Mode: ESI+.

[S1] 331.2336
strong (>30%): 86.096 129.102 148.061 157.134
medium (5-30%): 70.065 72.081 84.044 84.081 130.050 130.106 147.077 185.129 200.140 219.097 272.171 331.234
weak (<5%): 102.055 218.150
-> Ion C15H31N4O4+, likely [M+H]+ of C15H30N4O4; structure open. Class: Polypeptides. Estimated probability 0.99. RT = 26 s.
Fragment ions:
- 70.065 C4H8N+
- 72.081 C4H10N+
- 84.044 C4H6NO+
- 84.081 C5H10N+
- 86.096 C5H12N+
- 102.055 C4H8NO2+
- 129.102 C6H13N2O+
- 130.050 C5H8NO3+
- 147.077 C5H11N2O3+
- 148.061 C5H10NO4+
- 157.134 C8H17N2O+
- 185.129 C9H17N2O2+
- 200.140 C9H18N3O2+
- 331.234 C15H31N4O4+ precursor

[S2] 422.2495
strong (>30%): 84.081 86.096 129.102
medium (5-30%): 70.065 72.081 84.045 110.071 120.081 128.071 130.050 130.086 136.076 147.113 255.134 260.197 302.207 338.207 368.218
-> Ion C18H36N3O8+, likely [M+H]+ of C18H35N3O8; structure open. Estimated probability 0.91. RT = 25 s.
Fragment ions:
- 70.065 C4H8N+
- 72.081 C4H10N+
- 84.045 C4H6NO+
- 84.081 C5H10N+
- 86.096 C5H12N+
- 110.071 C5H8N3+
- 120.081 C8H10N+
- 128.071 C6H10NO2+
- 129.102 C6H13N2O+
- 130.050 C5H8NO3+
- 130.086 C6H12NO2+
- 136.076 C8H10NO+
- 147.113 C6H15N2O2+
- 260.197 C12H26N3O3+
- 302.207 C14H28N3O4+
- 338.207 C17H28N3O4+ (loss of CH8O4)
- 368.218 C18H30N3O5+ (loss of 3 H2O)

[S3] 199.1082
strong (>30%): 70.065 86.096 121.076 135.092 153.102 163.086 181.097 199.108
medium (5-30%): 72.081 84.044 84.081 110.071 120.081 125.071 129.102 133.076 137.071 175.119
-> Ion C9H15N2O3+, likely [M+H]+ of C9H14N2O3; structure open. Estimated probability 0.93. RT = 29 s.
Fragment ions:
- 70.065 C4H8N+
- 72.081 C4H10N+
- 84.044 C4H6NO+
- 84.081 C5H10N+
- 86.096 C5H12N+
- 120.081 C8H10N+ (loss of CH5NO3)
- 121.076 C7H9N2+ (loss of C2H6O3)
- 125.071 C6H9N2O+ (loss of C3H6O2)
- 129.102 C6H13N2O+ (loss of C3H2O2)
- 133.076 C8H9N2+ (loss of CH6O3)
- 135.092 C8H11N2+ (loss of CH2O2 + H2O)
- 137.071 C7H9N2O+ (loss of C2H6O2)
- 153.102 C8H13N2O+ (loss of CH2O2)
- 163.086 C9H11N2O+ (loss of 2 H2O)
- 181.097 C9H13N2O2+ (loss of H2O)
- 199.108 C9H15N2O3+ precursor
Chance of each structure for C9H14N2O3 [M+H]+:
- 2-Methyl-3-(2',3',4'-trihydroxybutyl)pyrazine, Cc1nccnc1CC(O)C(O)CO: 0.26
- 4-(6-methylpyrazin-2-yl)butane-1,2,3-triol, Cc1cncc(CC(O)C(O)CO)n1: 0.22
- not listed: 0.52

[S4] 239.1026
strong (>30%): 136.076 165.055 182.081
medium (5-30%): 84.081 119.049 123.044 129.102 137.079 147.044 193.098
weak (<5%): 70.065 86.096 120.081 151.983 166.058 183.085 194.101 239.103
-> [M+H]+ of Gly-Tyr (C11H14N2O4); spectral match. NCC(=O)NC(Cc1ccc(O)cc1)C(=O)O. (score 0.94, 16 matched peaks). RT = 26 s.
Fragment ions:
- 70.065 C4H8N+
- 84.081 C5H10N+
- 86.096 C5H12N+
- 119.049 C8H7O+
- 120.081 C8H10N+ phenylalanine immonium
- 123.044 C7H7O2+
- 136.076 C8H10NO+ tyrosine immonium
- 147.044 C9H7O2+ (loss of C2H8N2O2)
- 165.055 C9H9O3+ (piece *C(Cc1ccc(O)cc1)C(=O)O)
- 182.081 C9H12NO3+ (piece *NC(Cc1ccc(O)cc1)C(=O)O)
- 193.098 C10H13N2O2+ (loss of CH2O2)
- 239.103 C11H15N2O4+ precursor

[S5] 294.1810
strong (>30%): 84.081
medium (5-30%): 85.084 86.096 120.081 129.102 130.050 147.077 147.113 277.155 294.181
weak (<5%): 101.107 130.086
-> Level 3: related to the [M+H]+ ion of a known compound, NCCCCC(NC(=O)Cc1ccccc1)C(=O)O, with +CH3N (+29.0265 Da). Formula C15H23N3O3, [M+H]+. Treat the relationship as a lead only. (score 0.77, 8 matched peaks). RT = 25 s.
Fragment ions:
- 84.081 C5H10N+
- 101.107 C5H13N2+
- 120.081 C8H10N+
- 129.102 C6H13N2O+
- 130.086 C6H12NO2+
- 147.113 C6H15N2O2+
- 277.155 C15H21N2O3+ (loss of NH3)
- 294.181 C15H24N3O3+ precursor

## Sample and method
Species: Clostridium sporogenes
Mass spectrometer: Q Exactive
Preparation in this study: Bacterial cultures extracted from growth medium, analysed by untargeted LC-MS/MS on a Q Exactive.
Run details: strain: G000007625 | Clostridium sporogenes ATCC 15579; material: bacterial culture; treatment: bile acids added; time: 0 h
Title: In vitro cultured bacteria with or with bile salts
